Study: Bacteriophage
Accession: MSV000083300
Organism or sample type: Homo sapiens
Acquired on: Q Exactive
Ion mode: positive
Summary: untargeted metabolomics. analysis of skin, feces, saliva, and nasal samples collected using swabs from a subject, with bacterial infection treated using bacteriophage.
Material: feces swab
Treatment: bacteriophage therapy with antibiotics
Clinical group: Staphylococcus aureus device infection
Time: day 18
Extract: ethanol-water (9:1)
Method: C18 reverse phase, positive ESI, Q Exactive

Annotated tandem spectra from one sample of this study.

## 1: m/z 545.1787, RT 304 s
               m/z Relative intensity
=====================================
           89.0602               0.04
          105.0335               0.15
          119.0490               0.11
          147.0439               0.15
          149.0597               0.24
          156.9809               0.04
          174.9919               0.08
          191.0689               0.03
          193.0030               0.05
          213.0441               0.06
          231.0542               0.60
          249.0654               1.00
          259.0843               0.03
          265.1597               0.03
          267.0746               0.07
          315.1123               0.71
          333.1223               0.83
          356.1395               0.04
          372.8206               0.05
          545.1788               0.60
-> Unknown.

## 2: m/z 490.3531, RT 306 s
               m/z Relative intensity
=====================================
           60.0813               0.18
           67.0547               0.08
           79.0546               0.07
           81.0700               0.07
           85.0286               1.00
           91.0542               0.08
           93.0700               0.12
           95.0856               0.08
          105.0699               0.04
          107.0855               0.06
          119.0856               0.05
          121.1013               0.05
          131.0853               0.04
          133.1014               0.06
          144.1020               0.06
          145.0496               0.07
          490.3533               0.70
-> The ion is C29H48NO5+. Estimated probability 1.00.
Peaks: 60.0813 = C3H10N+ | 67.0547 = C5H7+ | 79.0546 = C6H7+ | 81.0700 = C6H9+ | 85.0286 = C4H5O2+ | 91.0542 = C7H7+ | 93.0700 = C7H9+ | 95.0856 = C7H11+ | 107.0855 = C8H11+ | 119.0856 = C9H11+ | 121.1013 = C9H13+ | 133.1014 = C10H13+ | 144.1020 = C7H14NO2+ | 145.0496 = C6H9O4+ | 490.3533 = precursor

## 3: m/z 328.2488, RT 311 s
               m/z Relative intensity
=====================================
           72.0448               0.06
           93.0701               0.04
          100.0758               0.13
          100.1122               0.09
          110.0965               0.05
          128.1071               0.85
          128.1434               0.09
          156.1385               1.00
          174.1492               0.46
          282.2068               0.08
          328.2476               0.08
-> The ion is C18H34NO4+. Estimated probability 0.99.
Peaks: 93.0701 = C7H9+ | 156.1385 = C9H18NO+ loss of C9H16O3 | 174.1492 = C9H20NO2+ loss of C9H14O2 | 282.2068 = C16H28NO3+ loss of C2H6O | 328.2476 = precursor

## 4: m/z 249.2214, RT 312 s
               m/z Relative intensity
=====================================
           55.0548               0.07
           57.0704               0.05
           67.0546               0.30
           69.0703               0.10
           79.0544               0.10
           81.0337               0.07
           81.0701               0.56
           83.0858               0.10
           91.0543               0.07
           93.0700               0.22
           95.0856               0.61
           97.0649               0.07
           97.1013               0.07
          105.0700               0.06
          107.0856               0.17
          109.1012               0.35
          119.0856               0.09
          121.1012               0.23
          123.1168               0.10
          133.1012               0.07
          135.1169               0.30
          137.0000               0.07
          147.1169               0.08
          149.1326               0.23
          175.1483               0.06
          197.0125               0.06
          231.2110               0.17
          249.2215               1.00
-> The ion is C17H29O+. Estimated probability 1.00.
Peaks: 55.0548 = C4H7+ loss of C13H22O | 57.0704 = C4H9+ loss of C13H20O | 67.0546 = C5H7+ loss of C12H22O | 69.0703 = C5H9+ loss of C12H20O | 79.0544 = C6H7+ loss of C11H22O | 81.0337 = C5H5O+ loss of C12H24 | 81.0701 = C6H9+ loss of C11H20O | 83.0858 = C6H11+ loss of C11H18O | 91.0543 = C7H7+ loss of C10H22O | 93.0700 = C7H9+ loss of C10H20O | 95.0856 = C7H11+ loss of C10H18O | 97.0649 = C6H9O+ loss of C11H20 | 97.1013 = C7H13+ loss of C10H16O | 105.0700 = C8H9+ loss of C9H20O | 107.0856 = C8H11+ loss of C9H18O | 109.1012 = C8H13+ loss of C9H16O | 119.0856 = C9H11+ loss of C8H18O | 121.1012 = C9H13+ loss of C8H16O | 123.1168 = C9H15+ loss of C8H14O | 133.1012 = C10H13+ loss of C7H16O | 135.1169 = C10H15+ loss of C7H14O | 147.1169 = C11H15+ loss of C6H14O | 149.1326 = C11H17+ loss of C6H12O | 175.1483 = C13H19+ loss of C4H10O | 231.2110 = C17H27+ loss of H2O | 249.2215 = precursor

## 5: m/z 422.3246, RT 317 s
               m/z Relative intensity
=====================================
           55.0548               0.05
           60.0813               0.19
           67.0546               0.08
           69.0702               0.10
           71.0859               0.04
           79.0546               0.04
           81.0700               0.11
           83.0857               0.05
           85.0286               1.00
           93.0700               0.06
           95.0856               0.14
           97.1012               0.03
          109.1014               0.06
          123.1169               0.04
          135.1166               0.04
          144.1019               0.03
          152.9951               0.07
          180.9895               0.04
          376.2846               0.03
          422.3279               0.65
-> The ion is C25H44NO4+. Estimated probability 1.00.
Peaks: 55.0548 = C4H7+ | 60.0813 = C3H10N+ | 67.0546 = C5H7+ | 69.0702 = C5H9+ | 71.0859 = C5H11+ | 81.0700 = C6H9+ | 83.0857 = C6H11+ | 85.0286 = C4H5O2+ | 93.0700 = C7H9+ | 95.0856 = C7H11+ | 109.1014 = C8H13+ | 422.3279 = precursor
